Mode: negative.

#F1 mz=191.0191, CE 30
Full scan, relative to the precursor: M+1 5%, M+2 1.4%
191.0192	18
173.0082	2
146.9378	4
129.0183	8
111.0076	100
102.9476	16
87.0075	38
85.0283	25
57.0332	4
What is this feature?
Citric acid, C6H8O7, [M-H]-, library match (level 2). SMILES O=C(O)CC(O)(CC(=O)O)C(=O)O. Retention time: 732 s.
Fragment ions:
- 191.0192: precursor
- 173.0082: C6H5O6- (loss of H2O)
- 129.0183: C5H5O4- (loss of CH2O3)
- 111.0076: C5H3O3- (loss of CH4O4)
- 87.0075: C3H3O3- (loss of C3H4O4)
- 85.0283: C4H5O2- (loss of C2H2O5)
- 57.0332: C3H5O- (loss of C3H2O6)

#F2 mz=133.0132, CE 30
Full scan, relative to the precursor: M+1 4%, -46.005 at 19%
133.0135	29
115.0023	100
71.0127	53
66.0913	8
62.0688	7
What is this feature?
The ion is C4H5O5-. Estimated probability 1.00. Retention time: 734 s.
Fragment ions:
- 133.0135: precursor
- 115.0023: C4H3O4- (loss of H2O)
- 71.0127: C3H3O2- (loss of CH2O3)

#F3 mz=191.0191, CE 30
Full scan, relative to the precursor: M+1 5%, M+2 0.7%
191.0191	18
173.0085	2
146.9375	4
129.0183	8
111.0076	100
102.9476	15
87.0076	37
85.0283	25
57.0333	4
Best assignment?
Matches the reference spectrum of Citric acid. Formula C6H8O7, ion [M-H]-, structure O=C(O)CC(O)(CC(=O)O)C(=O)O. Retention time: 736 s.
Fragment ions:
- 191.0191: precursor
- 173.0085: C6H5O6- (loss of H2O)
- 129.0183: C5H5O4- (loss of CH2O3)
- 111.0076: C5H3O3- (loss of CH4O4)
- 87.0076: C3H3O3- (loss of C3H4O4)
- 85.0283: C4H5O2- (loss of C2H2O5)
- 57.0333: C3H5O- (loss of C3H2O6)

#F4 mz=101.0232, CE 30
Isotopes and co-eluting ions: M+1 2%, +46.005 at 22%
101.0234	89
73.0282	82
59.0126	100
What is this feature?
The ion is C4H5O3-. Estimated probability 0.91. Retention time: 736 s.
Fragment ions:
- 101.0234: precursor
- 73.0282: C3H5O2- (loss of CO)
- 59.0126: C2H3O2- (loss of C2H2O)

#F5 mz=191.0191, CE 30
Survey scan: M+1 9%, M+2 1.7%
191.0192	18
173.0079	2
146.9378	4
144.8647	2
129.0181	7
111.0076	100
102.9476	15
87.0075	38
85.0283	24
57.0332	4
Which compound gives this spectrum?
Putatively Citric acid (C6H8O7, [M-H]-): O=C(O)CC(O)(CC(=O)O)C(=O)O. Retention time: 740 s.
Fragment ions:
- 191.0192: precursor
- 173.0079: C6H5O6- (loss of H2O)
- 129.0181: C5H5O4- (loss of CH2O3)
- 111.0076: C5H3O3- (loss of CH4O4)
- 87.0075: C3H3O3- (loss of C3H4O4)
- 85.0283: C4H5O2- (loss of C2H2O5)
- 57.0332: C3H5O- (loss of C3H2O6)

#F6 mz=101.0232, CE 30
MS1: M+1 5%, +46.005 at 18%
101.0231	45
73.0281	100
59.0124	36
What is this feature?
The ion is C4H5O3-. Estimated probability 0.91. Retention time: 740 s.
Fragment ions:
- 101.0231: precursor
- 73.0281: C3H5O2- (loss of CO)
- 59.0124: C2H3O2- (loss of C2H2O)

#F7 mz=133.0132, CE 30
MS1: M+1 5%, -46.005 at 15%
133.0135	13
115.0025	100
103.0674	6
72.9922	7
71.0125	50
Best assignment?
The ion is C4H5O5-. Estimated probability 0.92. Retention time: 742 s.
Fragment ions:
- 133.0135: precursor
- 115.0025: C4H3O4- (loss of H2O)
- 72.9922: C2HO3- (loss of C2H4O2)
- 71.0125: C3H3O2- (loss of CH2O3)

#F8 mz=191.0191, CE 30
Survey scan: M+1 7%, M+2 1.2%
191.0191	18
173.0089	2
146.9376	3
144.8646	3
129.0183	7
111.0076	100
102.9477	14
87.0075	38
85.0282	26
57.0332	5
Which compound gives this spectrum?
C6H8O7, seen as [M-H]-. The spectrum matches Citric acid, O=C(O)CC(O)(CC(=O)O)C(=O)O (MSI level 2). Retention time: 743 s.
Fragment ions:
- 191.0191: precursor
- 173.0089: C6H5O6- (loss of H2O)
- 129.0183: C5H5O4- (loss of CH2O3)
- 111.0076: C5H3O3- (loss of CH4O4)
- 87.0075: C3H3O3- (loss of C3H4O4)
- 85.0282: C4H5O2- (loss of C2H2O5)
- 57.0332: C3H5O- (loss of C3H2O6)

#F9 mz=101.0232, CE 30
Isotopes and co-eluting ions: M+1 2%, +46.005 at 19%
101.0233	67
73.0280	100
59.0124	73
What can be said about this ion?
The ion is C4H5O3-. Estimated probability 0.91. Retention time: 744 s.
Fragment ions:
- 101.0233: precursor
- 73.0280: C3H5O2- (loss of CO)
- 59.0124: C2H3O2- (loss of C2H2O)

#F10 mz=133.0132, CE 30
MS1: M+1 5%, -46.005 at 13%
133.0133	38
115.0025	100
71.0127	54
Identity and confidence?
The ion is C4H5O5-. Estimated probability 0.92. Retention time: 746 s.
Fragment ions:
- 133.0133: precursor
- 115.0025: C4H3O4- (loss of H2O)
- 71.0127: C3H3O2- (loss of CH2O3)

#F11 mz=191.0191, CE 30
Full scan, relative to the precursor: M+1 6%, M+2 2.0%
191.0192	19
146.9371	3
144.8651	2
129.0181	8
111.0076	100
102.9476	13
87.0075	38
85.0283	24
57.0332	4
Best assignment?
Putatively Citric acid (C6H8O7, [M-H]-): O=C(O)CC(O)(CC(=O)O)C(=O)O. Retention time: 746 s.
Fragment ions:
- 191.0192: precursor
- 129.0181: C5H5O4- (loss of CH2O3)
- 111.0076: C5H3O3- (loss of CH4O4)
- 87.0075: C3H3O3- (loss of C3H4O4)
- 85.0283: C4H5O2- (loss of C2H2O5)
- 57.0332: C3H5O- (loss of C3H2O6)

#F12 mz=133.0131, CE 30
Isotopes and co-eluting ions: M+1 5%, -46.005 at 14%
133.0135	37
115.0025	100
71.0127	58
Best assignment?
The ion is C4H5O5-. Estimated probability 0.92. Retention time: 750 s.
Fragment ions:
- 133.0135: precursor
- 115.0025: C4H3O4- (loss of H2O)
- 71.0127: C3H3O2- (loss of CH2O3)

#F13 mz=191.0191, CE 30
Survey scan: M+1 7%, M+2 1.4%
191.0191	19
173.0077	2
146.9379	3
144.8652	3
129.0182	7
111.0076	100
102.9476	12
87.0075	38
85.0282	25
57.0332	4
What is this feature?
Level 2: Citric acid | C6H8O7 | [M-H]- | O=C(O)CC(O)(CC(=O)O)C(=O)O. Retention time: 750 s.
Fragment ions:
- 191.0191: precursor
- 173.0077: C6H5O6- (loss of H2O)
- 129.0182: C5H5O4- (loss of CH2O3)
- 111.0076: C5H3O3- (loss of CH4O4)
- 87.0075: C3H3O3- (loss of C3H4O4)
- 85.0282: C4H5O2- (loss of C2H2O5)
- 57.0332: C3H5O- (loss of C3H2O6)

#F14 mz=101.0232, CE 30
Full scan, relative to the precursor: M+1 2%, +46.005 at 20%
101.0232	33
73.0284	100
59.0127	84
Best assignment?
The ion is C4H5O3-. Estimated probability 0.91. Retention time: 751 s.
Fragment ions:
- 101.0232: precursor
- 73.0284: C3H5O2- (loss of CO)
- 59.0127: C2H3O2- (loss of C2H2O)

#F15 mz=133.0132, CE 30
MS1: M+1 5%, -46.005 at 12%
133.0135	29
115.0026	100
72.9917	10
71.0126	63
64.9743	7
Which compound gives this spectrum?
The ion is C4H5O5-. Estimated probability 0.92. Retention time: 753 s.
Fragment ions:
- 133.0135: precursor
- 115.0026: C4H3O4- (loss of H2O)
- 72.9917: C2HO3- (loss of C2H4O2)
- 71.0126: C3H3O2- (loss of CH2O3)

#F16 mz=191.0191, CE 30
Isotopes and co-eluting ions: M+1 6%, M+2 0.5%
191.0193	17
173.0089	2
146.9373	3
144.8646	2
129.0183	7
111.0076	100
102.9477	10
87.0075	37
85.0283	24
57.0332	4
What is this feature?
Putatively Citric acid (C6H8O7, [M-H]-): O=C(O)CC(O)(CC(=O)O)C(=O)O. Retention time: 754 s.
Fragment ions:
- 191.0193: precursor
- 173.0089: C6H5O6- (loss of H2O)
- 129.0183: C5H5O4- (loss of CH2O3)
- 111.0076: C5H3O3- (loss of CH4O4)
- 87.0075: C3H3O3- (loss of C3H4O4)
- 85.0283: C4H5O2- (loss of C2H2O5)
- 57.0332: C3H5O- (loss of C3H2O6)

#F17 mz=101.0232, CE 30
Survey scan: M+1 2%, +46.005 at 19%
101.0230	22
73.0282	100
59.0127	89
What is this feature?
The ion is C4H5O3-. Estimated probability 0.91. Retention time: 755 s.
Fragment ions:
- 101.0230: precursor
- 73.0282: C3H5O2- (loss of CO)
- 59.0127: C2H3O2- (loss of C2H2O)

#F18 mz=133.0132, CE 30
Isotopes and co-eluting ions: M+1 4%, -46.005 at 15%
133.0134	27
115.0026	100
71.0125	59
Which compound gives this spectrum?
The ion is C4H5O5-. Estimated probability 0.92. Retention time: 757 s.
Fragment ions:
- 133.0134: precursor
- 115.0026: C4H3O4- (loss of H2O)
- 71.0125: C3H3O2- (loss of CH2O3)

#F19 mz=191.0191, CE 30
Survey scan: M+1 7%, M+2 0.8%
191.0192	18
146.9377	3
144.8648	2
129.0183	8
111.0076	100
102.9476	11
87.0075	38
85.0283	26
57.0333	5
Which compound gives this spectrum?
Citric acid, C6H8O7, [M-H]-, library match (level 2). SMILES O=C(O)CC(O)(CC(=O)O)C(=O)O. Retention time: 757 s.
Fragment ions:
- 191.0192: precursor
- 129.0183: C5H5O4- (loss of CH2O3)
- 111.0076: C5H3O3- (loss of CH4O4)
- 87.0075: C3H3O3- (loss of C3H4O4)
- 85.0283: C4H5O2- (loss of C2H2O5)
- 57.0333: C3H5O- (loss of C3H2O6)

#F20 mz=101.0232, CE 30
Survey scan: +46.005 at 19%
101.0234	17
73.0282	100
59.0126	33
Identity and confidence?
The ion is C4H5O3-. Estimated probability 0.91. Retention time: 759 s.
Fragment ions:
- 101.0234: precursor
- 73.0282: C3H5O2- (loss of CO)
- 59.0126: C2H3O2- (loss of C2H2O)

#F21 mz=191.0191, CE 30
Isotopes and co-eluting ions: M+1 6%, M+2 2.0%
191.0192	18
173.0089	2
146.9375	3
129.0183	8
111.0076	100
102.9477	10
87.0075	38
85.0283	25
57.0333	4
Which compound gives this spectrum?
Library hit: Citric acid; C6H8O7; [M-H]-; O=C(O)CC(O)(CC(=O)O)C(=O)O. Retention time: 761 s.
Fragment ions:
- 191.0192: precursor
- 173.0089: C6H5O6- (loss of H2O)
- 129.0183: C5H5O4- (loss of CH2O3)
- 111.0076: C5H3O3- (loss of CH4O4)
- 87.0075: C3H3O3- (loss of C3H4O4)
- 85.0283: C4H5O2- (loss of C2H2O5)
- 57.0333: C3H5O- (loss of C3H2O6)

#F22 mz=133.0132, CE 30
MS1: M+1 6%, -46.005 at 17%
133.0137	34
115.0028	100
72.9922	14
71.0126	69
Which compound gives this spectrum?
The ion is C4H5O5-. Estimated probability 0.92. Retention time: 764 s.
Fragment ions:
- 133.0137: precursor
- 115.0028: C4H3O4- (loss of H2O)
- 72.9922: C2HO3- (loss of C2H4O2)
- 71.0126: C3H3O2- (loss of CH2O3)

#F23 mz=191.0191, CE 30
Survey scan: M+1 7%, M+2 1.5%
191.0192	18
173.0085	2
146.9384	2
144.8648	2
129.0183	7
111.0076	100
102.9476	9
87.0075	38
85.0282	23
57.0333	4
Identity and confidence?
Neutral formula C6H8O7 ([M-H]-); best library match Citric acid, SMILES C(=O)(O)C(O)(CC(=O)O)CC(=O)O. Retention time: 764 s.
Fragment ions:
- 191.0192: precursor
- 173.0085: C6H5O6- (loss of H2O)
- 129.0183: C5H5O4- (loss of CH2O3)
- 111.0076: C5H3O3- (loss of CH4O4)
- 87.0075: C3H3O3- (loss of C3H4O4)
- 85.0282: C4H5O2- (loss of C2H2O5)
- 57.0333: C3H5O- (loss of C3H2O6)

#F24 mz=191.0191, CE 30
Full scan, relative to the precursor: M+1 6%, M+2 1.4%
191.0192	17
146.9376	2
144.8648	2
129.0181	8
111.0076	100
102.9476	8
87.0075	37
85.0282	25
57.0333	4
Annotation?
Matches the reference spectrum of Citric acid. Formula C6H8O7, ion [M-H]-, structure O=C(O)CC(O)(CC(=O)O)C(=O)O. Retention time: 768 s.
Fragment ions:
- 191.0192: precursor
- 129.0181: C5H5O4- (loss of CH2O3)
- 111.0076: C5H3O3- (loss of CH4O4)
- 87.0075: C3H3O3- (loss of C3H4O4)
- 85.0282: C4H5O2- (loss of C2H2O5)
- 57.0333: C3H5O- (loss of C3H2O6)

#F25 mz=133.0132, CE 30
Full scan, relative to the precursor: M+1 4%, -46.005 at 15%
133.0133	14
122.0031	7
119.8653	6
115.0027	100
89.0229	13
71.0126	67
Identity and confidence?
The ion is C4H5O5-. Estimated probability 0.92. Retention time: 770 s.
Fragment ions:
- 133.0133: precursor
- 115.0027: C4H3O4- (loss of H2O)
- 89.0229: C3H5O3- (loss of CO2)
- 71.0126: C3H3O2- (loss of CH2O3)

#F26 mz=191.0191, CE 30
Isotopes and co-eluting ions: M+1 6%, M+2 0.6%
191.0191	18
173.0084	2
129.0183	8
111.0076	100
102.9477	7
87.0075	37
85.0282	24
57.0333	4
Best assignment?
[M-H]- of Citric acid (C6H8O7); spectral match. O=C(O)CC(O)(CC(=O)O)C(=O)O. Retention time: 771 s.
Fragment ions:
- 191.0191: precursor
- 173.0084: C6H5O6- (loss of H2O)
- 129.0183: C5H5O4- (loss of CH2O3)
- 111.0076: C5H3O3- (loss of CH4O4)
- 87.0075: C3H3O3- (loss of C3H4O4)
- 85.0282: C4H5O2- (loss of C2H2O5)
- 57.0333: C3H5O- (loss of C3H2O6)

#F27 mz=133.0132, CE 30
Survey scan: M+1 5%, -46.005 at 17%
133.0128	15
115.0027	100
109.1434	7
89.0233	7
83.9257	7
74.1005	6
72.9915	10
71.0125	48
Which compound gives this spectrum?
The ion is C4H5O5-. Estimated probability 0.92. Retention time: 774 s.
Fragment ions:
- 133.0128: precursor
- 115.0027: C4H3O4- (loss of H2O)
- 89.0233: C3H5O3- (loss of CO2)
- 72.9915: C2HO3- (loss of C2H4O2)
- 71.0125: C3H3O2- (loss of CH2O3)

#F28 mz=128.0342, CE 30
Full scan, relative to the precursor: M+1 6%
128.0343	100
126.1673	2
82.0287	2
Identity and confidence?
The ion is C5H6NO3-. Estimated probability 0.92. Retention time: 775 s.
Fragment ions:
- 128.0343: precursor
- 82.0287: C4H4NO- (loss of CH2O2)

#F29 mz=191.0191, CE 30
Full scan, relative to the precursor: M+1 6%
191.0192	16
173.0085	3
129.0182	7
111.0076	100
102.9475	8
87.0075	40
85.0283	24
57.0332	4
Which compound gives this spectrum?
Level 2: Citric acid | C6H8O7 | [M-H]- | O=C(O)CC(O)(CC(=O)O)C(=O)O. Retention time: 775 s.
Fragment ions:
- 191.0192: precursor
- 173.0085: C6H5O6- (loss of H2O)
- 129.0182: C5H5O4- (loss of CH2O3)
- 111.0076: C5H3O3- (loss of CH4O4)
- 87.0075: C3H3O3- (loss of C3H4O4)
- 85.0283: C4H5O2- (loss of C2H2O5)
- 57.0332: C3H5O- (loss of C3H2O6)

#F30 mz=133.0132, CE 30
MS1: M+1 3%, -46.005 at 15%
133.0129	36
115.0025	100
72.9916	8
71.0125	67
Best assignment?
The ion is C4H5O5-. Estimated probability 0.92. Retention time: 777 s.
Fragment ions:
- 133.0129: precursor
- 115.0025: C4H3O4- (loss of H2O)
- 72.9916: C2HO3- (loss of C2H4O2)
- 71.0125: C3H3O2- (loss of CH2O3)

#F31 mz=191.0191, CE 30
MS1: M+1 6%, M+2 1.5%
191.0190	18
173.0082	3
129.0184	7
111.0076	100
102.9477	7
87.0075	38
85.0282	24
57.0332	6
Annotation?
Putatively Citric acid (C6H8O7, [M-H]-): O=C(O)CC(O)(CC(=O)O)C(=O)O. Retention time: 779 s.
Fragment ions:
- 191.0190: precursor
- 173.0082: C6H5O6- (loss of H2O)
- 129.0184: C5H5O4- (loss of CH2O3)
- 111.0076: C5H3O3- (loss of CH4O4)
- 87.0075: C3H3O3- (loss of C3H4O4)
- 85.0282: C4H5O2- (loss of C2H2O5)
- 57.0332: C3H5O- (loss of C3H2O6)

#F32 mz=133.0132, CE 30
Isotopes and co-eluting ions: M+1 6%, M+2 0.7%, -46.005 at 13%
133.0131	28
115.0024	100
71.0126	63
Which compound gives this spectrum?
The ion is C4H5O5-. Estimated probability 0.92. Retention time: 781 s.
Fragment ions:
- 133.0131: precursor
- 115.0024: C4H3O4- (loss of H2O)
- 71.0126: C3H3O2- (loss of CH2O3)

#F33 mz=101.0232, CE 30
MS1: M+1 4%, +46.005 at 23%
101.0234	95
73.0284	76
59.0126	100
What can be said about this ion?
The ion is C4H5O3-. Estimated probability 0.91. Retention time: 781 s.
Fragment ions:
- 101.0234: precursor
- 73.0284: C3H5O2- (loss of CO)
- 59.0126: C2H3O2- (loss of C2H2O)

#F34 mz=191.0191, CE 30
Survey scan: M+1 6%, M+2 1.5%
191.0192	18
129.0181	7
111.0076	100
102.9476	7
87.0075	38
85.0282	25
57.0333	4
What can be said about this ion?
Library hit: Citric acid; C6H8O7; [M-H]-; O=C(O)CC(O)(CC(=O)O)C(=O)O. Retention time: 783 s.
Fragment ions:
- 191.0192: precursor
- 129.0181: C5H5O4- (loss of CH2O3)
- 111.0076: C5H3O3- (loss of CH4O4)
- 87.0075: C3H3O3- (loss of C3H4O4)
- 85.0282: C4H5O2- (loss of C2H2O5)
- 57.0333: C3H5O- (loss of C3H2O6)

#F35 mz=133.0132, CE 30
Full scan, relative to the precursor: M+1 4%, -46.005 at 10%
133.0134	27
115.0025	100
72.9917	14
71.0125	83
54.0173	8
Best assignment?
The ion is C4H5O5-. Estimated probability 0.92. Retention time: 784 s.
Fragment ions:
- 133.0134: precursor
- 115.0025: C4H3O4- (loss of H2O)
- 72.9917: C2HO3- (loss of C2H4O2)
- 71.0125: C3H3O2- (loss of CH2O3)

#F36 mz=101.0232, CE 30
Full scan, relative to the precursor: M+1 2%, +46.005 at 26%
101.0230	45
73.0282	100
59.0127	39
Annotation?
The ion is C4H5O3-. Estimated probability 0.91. Retention time: 785 s.
Fragment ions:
- 101.0230: precursor
- 73.0282: C3H5O2- (loss of CO)
- 59.0127: C2H3O2- (loss of C2H2O)

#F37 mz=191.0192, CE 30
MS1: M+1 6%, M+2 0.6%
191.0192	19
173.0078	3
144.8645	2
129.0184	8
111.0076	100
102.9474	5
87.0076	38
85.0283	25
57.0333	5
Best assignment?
Citric acid, C6H8O7, [M-H]-, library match (level 2). SMILES O=C(O)CC(O)(CC(=O)O)C(=O)O. Retention time: 786 s.
Fragment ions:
- 191.0192: precursor
- 173.0078: C6H5O6- (loss of H2O)
- 129.0184: C5H5O4- (loss of CH2O3)
- 111.0076: C5H3O3- (loss of CH4O4)
- 87.0076: C3H3O3- (loss of C3H4O4)
- 85.0283: C4H5O2- (loss of C2H2O5)
- 57.0333: C3H5O- (loss of C3H2O6)

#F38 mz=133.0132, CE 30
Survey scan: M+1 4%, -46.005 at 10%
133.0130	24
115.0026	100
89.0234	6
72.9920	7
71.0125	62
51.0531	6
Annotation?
The ion is C4H5O5-. Estimated probability 0.92. Retention time: 788 s.
Fragment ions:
- 133.0130: precursor
- 115.0026: C4H3O4- (loss of H2O)
- 89.0234: C3H5O3- (loss of CO2)
- 72.9920: C2HO3- (loss of C2H4O2)
- 71.0125: C3H3O2- (loss of CH2O3)

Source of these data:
Species: Arabidopsis thaliana
MS platform: Thermo Q Exactive HF hybrid Orbitrap
Material: plant tissue
Method: HILIC amide, negative mode
Dataset: Arabidopsis Nit1 knockout metabolomics
Accession: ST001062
